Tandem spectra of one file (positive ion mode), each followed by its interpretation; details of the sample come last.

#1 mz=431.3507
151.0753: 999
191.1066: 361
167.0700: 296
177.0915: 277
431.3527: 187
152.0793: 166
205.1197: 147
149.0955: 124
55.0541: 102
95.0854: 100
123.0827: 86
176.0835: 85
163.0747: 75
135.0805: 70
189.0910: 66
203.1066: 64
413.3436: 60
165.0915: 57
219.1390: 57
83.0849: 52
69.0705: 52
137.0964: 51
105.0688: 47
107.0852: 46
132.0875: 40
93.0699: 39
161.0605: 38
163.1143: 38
Ion formula C28H47O3+; adduct and structure open. Class: Prenol lipids. Estimated probability 1.00. Eluted at 1464 s.
Assigned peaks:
  431.3527 C28H47O3+ (precursor)
  203.1066 C13H15O2+
  191.1066 C12H15O2+
  189.0910 C12H13O2+
  177.0915 C11H13O2+
  167.0700 C9H11O3+
  165.0915 C10H13O2+
  163.0747 C10H11O2+
  151.0753 C9H11O2+
  149.0955 C10H13O+
  137.0964 C9H13O+
  135.0805 C9H11O+
  107.0852 C8H11+
  105.0688 C8H9+
  95.0854 C7H11+
  83.0849 C6H11+
  69.0705 C5H9+
  55.0541 C4H7+

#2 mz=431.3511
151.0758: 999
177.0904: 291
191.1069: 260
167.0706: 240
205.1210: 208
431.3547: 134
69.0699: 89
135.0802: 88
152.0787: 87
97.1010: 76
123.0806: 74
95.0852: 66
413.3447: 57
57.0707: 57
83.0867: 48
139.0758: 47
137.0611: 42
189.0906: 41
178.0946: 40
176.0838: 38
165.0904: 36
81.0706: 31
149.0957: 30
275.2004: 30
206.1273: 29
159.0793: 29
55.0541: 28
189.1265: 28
Ion formula C28H47O3+; adduct and structure open. Class: Prenol lipids. Estimated probability 1.00. Eluted at 1465 s.
Assigned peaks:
  431.3547 C28H47O3+ (precursor)
  191.1069 C12H15O2+
  189.0906 C12H13O2+
  177.0904 C11H13O2+
  167.0706 C9H11O3+
  151.0758 C9H11O2+
  139.0758 C8H11O2+
  135.0802 C9H11O+
  123.0806 C8H11O+
  97.1010 C7H13+
  95.0852 C7H11+
  69.0699 C5H9+
  57.0707 C4H9+

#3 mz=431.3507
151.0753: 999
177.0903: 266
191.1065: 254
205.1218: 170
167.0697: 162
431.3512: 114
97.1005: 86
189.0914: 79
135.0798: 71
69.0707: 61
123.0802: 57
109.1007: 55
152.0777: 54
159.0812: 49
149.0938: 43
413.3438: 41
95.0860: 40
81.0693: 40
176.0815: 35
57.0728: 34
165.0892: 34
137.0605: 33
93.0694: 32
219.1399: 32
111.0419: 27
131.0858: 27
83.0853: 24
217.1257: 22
Ion formula C28H47O3+; adduct and structure open. Class: Prenol lipids. Estimated probability 1.00. Eluted at 1466 s.
Assigned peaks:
  431.3512 C28H47O3+ (precursor)
  205.1218 C13H17O2+
  191.1065 C12H15O2+
  189.0914 C12H13O2+
  177.0903 C11H13O2+
  167.0697 C9H11O3+
  159.0812 C11H11O+
  151.0753 C9H11O2+
  135.0798 C9H11O+
  123.0802 C8H11O+
  109.1007 C8H13+
  97.1005 C7H13+
  95.0860 C7H11+
  69.0707 C5H9+

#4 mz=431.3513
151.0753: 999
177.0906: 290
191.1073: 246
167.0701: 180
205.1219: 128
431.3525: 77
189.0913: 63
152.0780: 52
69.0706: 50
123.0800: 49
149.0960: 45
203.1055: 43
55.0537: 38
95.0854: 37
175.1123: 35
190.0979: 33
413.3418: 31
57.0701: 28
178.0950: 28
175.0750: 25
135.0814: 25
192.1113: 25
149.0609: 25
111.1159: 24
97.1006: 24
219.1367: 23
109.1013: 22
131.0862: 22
Ion formula C28H47O3+; adduct and structure open. Class: Prenol lipids. Estimated probability 1.00. Eluted at 1466 s.
Assigned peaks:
  431.3525 C28H47O3+ (precursor)
  205.1219 C13H17O2+
  203.1055 C13H15O2+
  191.1073 C12H15O2+
  189.0913 C12H13O2+
  177.0906 C11H13O2+
  167.0701 C9H11O3+
  151.0753 C9H11O2+
  149.0960 C10H13O+
  123.0800 C8H11O+
  69.0706 C5H9+

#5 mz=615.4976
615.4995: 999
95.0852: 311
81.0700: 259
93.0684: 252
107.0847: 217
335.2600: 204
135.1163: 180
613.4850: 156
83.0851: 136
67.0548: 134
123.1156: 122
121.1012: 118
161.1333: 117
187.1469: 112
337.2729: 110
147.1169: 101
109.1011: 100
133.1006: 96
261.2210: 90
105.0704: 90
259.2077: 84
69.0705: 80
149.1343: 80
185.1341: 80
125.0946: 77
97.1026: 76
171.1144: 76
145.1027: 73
Ion formula probably C39H67O5+. Eluted at 1472 s.
Assigned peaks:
  615.4995 C39H67O5+ (precursor)
  337.2729 C21H37O3+
  261.2210 C18H29O+
  147.1169 C11H15+
  135.1163 C10H15+
  133.1006 C10H13+
  121.1012 C9H13+
  109.1011 C8H13+
  107.0847 C8H11+
  105.0704 C8H9+
  95.0852 C7H11+
  83.0851 C6H11+
  81.0700 C6H9+
  69.0705 C5H9+
  67.0548 C5H7+

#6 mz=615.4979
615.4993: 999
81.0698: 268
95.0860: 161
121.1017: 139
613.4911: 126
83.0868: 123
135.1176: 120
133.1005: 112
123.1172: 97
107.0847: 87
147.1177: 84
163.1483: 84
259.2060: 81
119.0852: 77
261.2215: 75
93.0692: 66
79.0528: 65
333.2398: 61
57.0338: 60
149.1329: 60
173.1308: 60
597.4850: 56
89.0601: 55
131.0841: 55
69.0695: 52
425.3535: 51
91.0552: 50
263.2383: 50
Level 3: related to DG 36:6, with +H2 (+2.0157 Da). Ion C39H67O5+, neutral C39H66O5. The scaffold is a hypothesis. Eluted at 1472 s.
Assigned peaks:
  615.4993 C39H67O5+ (precursor)
  261.2215 C18H29O+
  259.2060 C18H27O+
  163.1483 C12H19+
  149.1329 C11H17+
  135.1176 C10H15+
  133.1005 C10H13+
  123.1172 C9H15+
  121.1017 C9H13+
  119.0852 C9H11+
  107.0847 C8H11+
  95.0860 C7H11+
  93.0692 C7H9+
  81.0698 C6H9+
  69.0695 C5H9+
  57.0338 C3H5O+

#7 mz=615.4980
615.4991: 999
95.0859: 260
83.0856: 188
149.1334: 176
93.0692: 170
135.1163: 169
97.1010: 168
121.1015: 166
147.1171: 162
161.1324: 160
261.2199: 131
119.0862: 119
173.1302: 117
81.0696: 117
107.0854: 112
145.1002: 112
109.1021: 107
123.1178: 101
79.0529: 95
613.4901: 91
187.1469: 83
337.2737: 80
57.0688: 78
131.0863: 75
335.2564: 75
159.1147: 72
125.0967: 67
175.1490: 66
C39H67O5+; most likely C39H66O5 as [M+H]+. No structure assigned. Class: Glycerolipids. Estimated probability 0.95. Eluted at 1473 s.
Assigned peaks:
  615.4991 C39H67O5+ (precursor)
  337.2737 C21H37O3+
  335.2564 C21H35O3+
  261.2199 C18H29O+
  187.1469 C14H19+
  161.1324 C12H17+
  147.1171 C11H15+
  145.1002 C11H13+
  135.1163 C10H15+
  131.0863 C10H11+
  125.0967 C8H13O+
  121.1015 C9H13+
  119.0862 C9H11+
  107.0854 C8H11+
  97.1010 C7H13+
  95.0859 C7H11+
  93.0692 C7H9+
  83.0856 C6H11+
  81.0696 C6H9+

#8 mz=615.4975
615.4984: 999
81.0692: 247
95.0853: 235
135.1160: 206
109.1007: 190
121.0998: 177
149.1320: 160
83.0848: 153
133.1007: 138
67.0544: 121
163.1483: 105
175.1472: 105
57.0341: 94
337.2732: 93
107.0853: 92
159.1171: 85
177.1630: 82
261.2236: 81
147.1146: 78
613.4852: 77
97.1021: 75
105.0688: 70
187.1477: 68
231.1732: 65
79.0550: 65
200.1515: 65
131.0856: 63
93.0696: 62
C39H67O5+; most likely C39H66O5 as [M+H]+. No structure assigned. Class: Glycerolipids. Estimated probability 0.94. Eluted at 1485 s.
Assigned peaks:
  615.4984 C39H67O5+ (precursor)
  337.2732 C21H37O3+
  231.1732 C16H23O+
  187.1477 C14H19+
  177.1630 C13H21+
  175.1472 C13H19+
  163.1483 C12H19+
  159.1171 C12H15+
  149.1320 C11H17+
  135.1160 C10H15+
  133.1007 C10H13+
  131.0856 C10H11+
  109.1007 C8H13+
  107.0853 C8H11+
  105.0688 C8H9+
  95.0853 C7H11+
  93.0696 C7H9+
  83.0848 C6H11+
  81.0692 C6H9+
  79.0550 C6H7+
  67.0544 C5H7+
  57.0341 C3H5O+

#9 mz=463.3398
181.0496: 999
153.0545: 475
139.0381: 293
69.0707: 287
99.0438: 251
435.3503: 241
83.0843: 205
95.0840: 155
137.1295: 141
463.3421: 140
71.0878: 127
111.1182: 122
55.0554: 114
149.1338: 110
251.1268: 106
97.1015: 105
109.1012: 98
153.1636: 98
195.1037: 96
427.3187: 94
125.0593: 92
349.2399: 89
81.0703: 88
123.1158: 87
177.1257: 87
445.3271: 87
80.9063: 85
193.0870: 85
Ion formula C28H47O5+; adduct and structure open. Estimated probability 0.98. Eluted at 1496 s.
Assigned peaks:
  463.3421 C28H47O5+ (precursor)
  427.3187 C28H43O3+ loss of 2 H2O
  251.1268 C14H19O4+
  181.0496 C9H9O4+
  153.1636 C11H21+
  153.0545 C8H9O3+
  139.0381 C7H7O3+
  125.0593 C7H9O2+
  123.1158 C9H15+
  109.1012 C8H13+
  99.0438 C5H7O2+
  97.1015 C7H13+
  81.0703 C6H9+
  69.0707 C5H9+

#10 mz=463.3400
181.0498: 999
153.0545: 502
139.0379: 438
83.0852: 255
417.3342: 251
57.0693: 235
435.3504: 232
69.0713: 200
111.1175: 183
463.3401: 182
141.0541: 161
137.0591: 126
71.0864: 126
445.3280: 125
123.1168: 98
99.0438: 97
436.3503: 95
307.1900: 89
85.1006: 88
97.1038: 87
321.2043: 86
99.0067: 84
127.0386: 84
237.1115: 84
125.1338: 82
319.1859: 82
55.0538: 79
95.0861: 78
Ion formula C28H47O5+; adduct and structure open. Estimated probability 0.98. Eluted at 1500 s.
Assigned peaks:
  463.3401 C28H47O5+ (precursor)
  417.3342 C27H45O3+ loss of CH2O2
  321.2043 C19H29O4+ loss of C9H18O
  307.1900 C18H27O4+ loss of C10H20O
  237.1115 C13H17O4+
  181.0498 C9H9O4+
  153.0545 C8H9O3+
  141.0541 C7H9O3+
  139.0379 C7H7O3+
  137.0591 C8H9O2+
  127.0386 C6H7O3+
  123.1168 C9H15+
  111.1175 C8H15+
  99.0438 C5H7O2+
  99.0067 C4H3O3+
  95.0861 C7H11+
  85.1006 C6H13+
  83.0852 C6H11+
  57.0693 C4H9+
  55.0538 C4H7+

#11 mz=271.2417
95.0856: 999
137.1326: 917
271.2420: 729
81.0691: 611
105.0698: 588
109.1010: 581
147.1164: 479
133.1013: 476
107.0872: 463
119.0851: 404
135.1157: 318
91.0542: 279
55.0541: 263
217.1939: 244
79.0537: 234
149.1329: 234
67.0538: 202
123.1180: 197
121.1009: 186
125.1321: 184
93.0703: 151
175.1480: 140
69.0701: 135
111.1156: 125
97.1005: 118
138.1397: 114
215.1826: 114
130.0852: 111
Ion formula C20H31+; adduct and structure open. Estimated probability 1.00. Eluted at 1505 s.
Assigned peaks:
  271.2420 C20H31+ (precursor)
  217.1939 C16H25+ loss of C4H6
  175.1480 C13H19+ loss of C7H12
  149.1329 C11H17+ loss of C9H14
  147.1164 C11H15+ loss of C9H16
  137.1326 C10H17+ loss of C10H14
  135.1157 C10H15+ loss of C10H16
  133.1013 C10H13+ loss of C10H18
  125.1321 C9H17+ loss of C11H14
  121.1009 C9H13+ loss of C11H18
  119.0851 C9H11+ loss of C11H20
  109.1010 C8H13+ loss of C12H18
  105.0698 C8H9+ loss of C12H22
  97.1005 C7H13+ loss of C13H18
  95.0856 C7H11+ loss of C13H20
  93.0703 C7H9+ loss of C13H22
  91.0542 C7H7+ loss of C13H24
  81.0691 C6H9+ loss of C14H22
  79.0537 C6H7+ loss of C14H24
  69.0701 C5H9+
  67.0538 C5H7+
  55.0541 C4H7+

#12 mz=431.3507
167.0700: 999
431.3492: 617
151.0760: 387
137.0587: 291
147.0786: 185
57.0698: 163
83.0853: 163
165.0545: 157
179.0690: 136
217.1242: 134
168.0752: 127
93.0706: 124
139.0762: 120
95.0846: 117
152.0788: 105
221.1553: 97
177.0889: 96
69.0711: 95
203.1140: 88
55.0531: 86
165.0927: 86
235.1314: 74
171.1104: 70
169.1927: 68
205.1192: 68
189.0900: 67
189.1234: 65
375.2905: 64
Ion formula C28H47O3+; adduct and structure open. Estimated probability 0.97. Eluted at 1506 s.
Assigned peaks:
  431.3492 C28H47O3+ (precursor)
  375.2905 C24H39O3+ loss of C4H8
  235.1314 C14H19O3+ loss of C14H28
  189.0900 C12H13O2+
  167.0700 C9H11O3+
  165.0545 C9H9O3+
  151.0760 C9H11O2+
  137.0587 C8H9O2+
  95.0846 C7H11+
  93.0706 C7H9+
  83.0853 C6H11+
  57.0698 C4H9+

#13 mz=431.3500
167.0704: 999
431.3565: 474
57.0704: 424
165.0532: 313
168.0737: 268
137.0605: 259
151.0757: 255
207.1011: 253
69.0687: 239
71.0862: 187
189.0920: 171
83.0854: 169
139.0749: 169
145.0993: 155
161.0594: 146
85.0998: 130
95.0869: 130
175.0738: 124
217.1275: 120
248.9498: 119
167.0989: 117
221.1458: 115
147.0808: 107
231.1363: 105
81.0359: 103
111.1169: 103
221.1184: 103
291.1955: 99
Ion formula C28H47O3+; adduct and structure open. Estimated probability 0.94. Eluted at 1513 s.
Assigned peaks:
  431.3565 C28H47O3+ (precursor)
  291.1955 C18H27O3+ loss of C10H20
  207.1011 C12H15O3+
  167.0704 C9H11O3+
  161.0594 C10H9O2+
  151.0757 C9H11O2+
  147.0808 C10H11O+
  139.0749 C8H11O2+
  137.0605 C8H9O2+
  111.1169 C8H15+
  83.0854 C6H11+
  71.0862 C5H11+
  57.0704 C4H9+

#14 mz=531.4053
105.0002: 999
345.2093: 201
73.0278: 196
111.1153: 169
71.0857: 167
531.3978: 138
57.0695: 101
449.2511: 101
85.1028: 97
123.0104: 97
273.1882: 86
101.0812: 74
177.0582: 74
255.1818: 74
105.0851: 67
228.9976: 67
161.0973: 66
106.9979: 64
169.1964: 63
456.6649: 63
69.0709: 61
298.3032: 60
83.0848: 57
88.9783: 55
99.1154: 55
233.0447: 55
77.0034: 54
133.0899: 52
C30H59O5S+; most likely C30H58O5S as [M+H]+. No structure assigned. Class: Carboxylic acids and derivatives. Estimated probability 0.93. Eluted at 1521 s.
Ranked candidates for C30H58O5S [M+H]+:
  Didodecyl 3,3'-sulphinylbispropionate, CCCCCCCCCCCCOC(=O)CC[S+]([O-])CCC(=O)OCCCCCCCCCCCC, p=30%
  CCCCCCCCCCCCOC(=O)CCSCCC(=O)OCCCCCCC(O)CCCCC, p=4%
  CCCCCCCCCCCCOC(=O)CCSCC(O)C(=O)OCCCCCCCCCCCC, p=3%
  CCCCCCCCCCCCOC(=O)CCSCCC(=O)OCCCCCCCCCCCCO (in silico), p=3%
  something else, p=60%
Assigned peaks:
  345.2093 C18H33O4S+ loss of C12H26O
  273.1882 C15H29O2S+
  177.0582 C7H13O3S+
  123.0104 C3H7O3S+
  106.9979 C2H3O5+
  105.0002 C3H5O2S+
  83.0848 C6H11+
  73.0278 C3H5O2+
  71.0857 C5H11+
  57.0695 C4H9+

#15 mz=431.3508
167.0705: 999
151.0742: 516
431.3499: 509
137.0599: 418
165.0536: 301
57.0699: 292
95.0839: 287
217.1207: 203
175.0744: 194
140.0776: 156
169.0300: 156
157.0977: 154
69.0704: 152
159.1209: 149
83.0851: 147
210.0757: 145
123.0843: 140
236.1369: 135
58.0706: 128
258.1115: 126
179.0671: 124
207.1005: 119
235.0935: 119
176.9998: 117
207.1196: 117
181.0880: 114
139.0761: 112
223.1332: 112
Ion formula C28H47O3+; adduct and structure open. Estimated probability 0.91. Eluted at 1522 s.
Assigned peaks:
  431.3499 C28H47O3+ (precursor)
  223.1332 C13H19O3+
  207.1005 C12H15O3+
  175.0744 C11H11O2+
  167.0705 C9H11O3+
  165.0536 C9H9O3+
  151.0742 C9H11O2+
  139.0761 C8H11O2+
  137.0599 C8H9O2+
  83.0851 C6H11+
  69.0704 C5H9+
  57.0699 C4H9+

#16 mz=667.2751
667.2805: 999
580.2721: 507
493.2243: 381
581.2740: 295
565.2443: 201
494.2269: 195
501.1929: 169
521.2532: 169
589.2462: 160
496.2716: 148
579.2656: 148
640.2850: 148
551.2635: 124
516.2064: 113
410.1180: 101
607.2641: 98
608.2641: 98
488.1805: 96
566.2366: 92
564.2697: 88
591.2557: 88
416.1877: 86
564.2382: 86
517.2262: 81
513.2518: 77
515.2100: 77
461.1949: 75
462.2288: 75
Unassigned. Eluted at 1523 s.

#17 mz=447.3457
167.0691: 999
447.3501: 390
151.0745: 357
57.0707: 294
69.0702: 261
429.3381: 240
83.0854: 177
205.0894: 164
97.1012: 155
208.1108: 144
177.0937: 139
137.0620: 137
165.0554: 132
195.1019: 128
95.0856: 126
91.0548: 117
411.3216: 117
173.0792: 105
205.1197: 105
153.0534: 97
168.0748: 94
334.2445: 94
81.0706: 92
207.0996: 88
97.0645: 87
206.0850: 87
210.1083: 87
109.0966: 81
Ion formula C28H47O4+; adduct and structure open. Estimated probability 0.93. Eluted at 1526 s.
Assigned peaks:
  447.3501 C28H47O4+ (precursor)
  195.1019 C11H15O3+
  167.0691 C9H11O3+
  165.0554 C9H9O3+
  151.0745 C9H11O2+
  97.1012 C7H13+
  97.0645 C6H9O+
  95.0856 C7H11+
  91.0548 C7H7+
  83.0854 C6H11+
  81.0706 C6H9+
  69.0702 C5H9+
  57.0707 C4H9+

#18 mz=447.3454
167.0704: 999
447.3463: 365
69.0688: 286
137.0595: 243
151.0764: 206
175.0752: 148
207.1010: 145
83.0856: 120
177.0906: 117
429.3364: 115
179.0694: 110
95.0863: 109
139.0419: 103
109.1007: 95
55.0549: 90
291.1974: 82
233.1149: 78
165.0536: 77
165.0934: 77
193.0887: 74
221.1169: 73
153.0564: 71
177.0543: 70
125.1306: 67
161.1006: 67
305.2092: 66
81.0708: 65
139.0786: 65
Ion formula C28H47O4+; adduct and structure open. Estimated probability 0.91. Eluted at 1526 s.
Assigned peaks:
  447.3463 C28H47O4+ (precursor)
  429.3364 C28H45O3+ loss of H2O
  221.1169 C13H17O3+
  207.1010 C12H15O3+
  179.0694 C10H11O3+
  177.0906 C11H13O2+
  177.0543 C10H9O3+
  175.0752 C11H11O2+
  167.0704 C9H11O3+
  165.0536 C9H9O3+
  137.0595 C8H9O2+
  109.1007 C8H13+
  95.0863 C7H11+
  83.0856 C6H11+
  69.0688 C5H9+
  55.0549 C4H7+

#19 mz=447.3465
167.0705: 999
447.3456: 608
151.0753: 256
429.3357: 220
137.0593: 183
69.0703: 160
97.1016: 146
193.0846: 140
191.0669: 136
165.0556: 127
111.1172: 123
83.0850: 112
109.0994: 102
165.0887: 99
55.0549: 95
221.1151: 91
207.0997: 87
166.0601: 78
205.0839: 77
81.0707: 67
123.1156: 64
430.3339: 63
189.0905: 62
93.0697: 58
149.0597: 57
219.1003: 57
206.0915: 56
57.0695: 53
Ion formula C28H47O4+; adduct and structure open. Estimated probability 0.91. Eluted at 1527 s.
Assigned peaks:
  447.3456 C28H47O4+ (precursor)
  429.3357 C28H45O3+ loss of H2O
  219.1003 C13H15O3+
  189.0905 C12H13O2+
  167.0705 C9H11O3+
  151.0753 C9H11O2+
  149.0597 C9H9O2+
  137.0593 C8H9O2+
  111.1172 C8H15+
  97.1016 C7H13+
  93.0697 C7H9+
  83.0850 C6H11+
  81.0707 C6H9+
  69.0703 C5H9+
  57.0695 C4H9+
  55.0549 C4H7+

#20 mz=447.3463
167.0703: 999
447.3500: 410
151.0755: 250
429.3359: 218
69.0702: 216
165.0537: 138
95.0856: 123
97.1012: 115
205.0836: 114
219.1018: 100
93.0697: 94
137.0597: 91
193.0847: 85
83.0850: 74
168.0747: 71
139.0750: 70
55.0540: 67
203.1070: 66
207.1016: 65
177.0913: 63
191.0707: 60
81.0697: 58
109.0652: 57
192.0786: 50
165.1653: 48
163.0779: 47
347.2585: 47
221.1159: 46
Ion formula C28H47O4+; adduct and structure open. Estimated probability 0.91. Eluted at 1527 s.
Assigned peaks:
  447.3500 C28H47O4+ (precursor)
  429.3359 C28H45O3+ loss of H2O
  347.2585 C22H35O3+ loss of C6H12O
  221.1159 C13H17O3+
  219.1018 C13H15O3+
  207.1016 C12H15O3+
  203.1070 C13H15O2+
  193.0847 C11H13O3+
  191.0707 C11H11O3+
  177.0913 C11H13O2+
  167.0703 C9H11O3+
  165.0537 C9H9O3+
  151.0755 C9H11O2+
  139.0750 C8H11O2+
  137.0597 C8H9O2+
  109.0652 C7H9O+
  97.1012 C7H13+
  95.0856 C7H11+
  93.0697 C7H9+
  83.0850 C6H11+
  81.0697 C6H9+
  69.0702 C5H9+
  55.0540 C4H7+

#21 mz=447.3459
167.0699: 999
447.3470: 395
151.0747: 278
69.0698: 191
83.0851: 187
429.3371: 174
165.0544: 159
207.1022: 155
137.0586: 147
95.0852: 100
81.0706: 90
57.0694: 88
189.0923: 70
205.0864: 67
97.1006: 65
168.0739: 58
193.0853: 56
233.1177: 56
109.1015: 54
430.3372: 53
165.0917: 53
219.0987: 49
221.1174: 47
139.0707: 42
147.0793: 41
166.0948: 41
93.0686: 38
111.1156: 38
Ion formula C28H47O4+; adduct and structure open. Estimated probability 0.91. Eluted at 1528 s.
Assigned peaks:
  447.3470 C28H47O4+ (precursor)
  429.3371 C28H45O3+ loss of H2O
  233.1177 C14H17O3+
  221.1174 C13H17O3+
  207.1022 C12H15O3+
  205.0864 C12H13O3+
  193.0853 C11H13O3+
  167.0699 C9H11O3+
  165.0917 C10H13O2+
  165.0544 C9H9O3+
  151.0747 C9H11O2+
  147.0793 C10H11O+
  137.0586 C8H9O2+
  109.1015 C8H13+
  97.1006 C7H13+
  95.0852 C7H11+
  83.0851 C6H11+
  81.0706 C6H9+
  69.0698 C5H9+
  57.0694 C4H9+

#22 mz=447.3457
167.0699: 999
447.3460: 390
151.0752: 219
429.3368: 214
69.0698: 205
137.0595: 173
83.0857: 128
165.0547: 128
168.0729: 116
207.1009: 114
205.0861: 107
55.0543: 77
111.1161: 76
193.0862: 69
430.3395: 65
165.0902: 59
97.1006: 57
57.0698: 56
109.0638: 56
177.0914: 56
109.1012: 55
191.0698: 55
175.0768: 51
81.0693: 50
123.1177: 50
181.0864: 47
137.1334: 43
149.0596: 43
Ion formula C28H47O4+; adduct and structure open. Estimated probability 0.91. Eluted at 1528 s.
Assigned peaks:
  447.3460 C28H47O4+ (precursor)
  429.3368 C28H45O3+ loss of H2O
  207.1009 C12H15O3+
  205.0861 C12H13O3+
  193.0862 C11H13O3+
  191.0698 C11H11O3+
  181.0864 C10H13O3+
  177.0914 C11H13O2+
  167.0699 C9H11O3+
  165.0902 C10H13O2+
  165.0547 C9H9O3+
  151.0752 C9H11O2+
  149.0596 C9H9O2+
  137.0595 C8H9O2+
  111.1161 C8H15+
  109.1012 C8H13+
  109.0638 C7H9O+
  97.1006 C7H13+
  83.0857 C6H11+
  81.0693 C6H9+
  69.0698 C5H9+
  57.0698 C4H9+
  55.0543 C4H7+

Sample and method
Organism: Nepenthes x ventrata
Mass spectrometer: Bruker Daltonics maXis series
Study design: Leaf blades and pitcher tissue of the carnivorous hybrid Nepenthes x ventrata were compared by untargeted LC-MS metabolomics. Pitchers were either fed Drosophila melanogaster for 72 h or left unfed, and polar and non-polar extracts were analysed.
Sample: treatment: untreated (no prey); material: leaf blade; time: 72 h; extract: polar (methanol buffer); method: concentrated injection, positive mode
Project: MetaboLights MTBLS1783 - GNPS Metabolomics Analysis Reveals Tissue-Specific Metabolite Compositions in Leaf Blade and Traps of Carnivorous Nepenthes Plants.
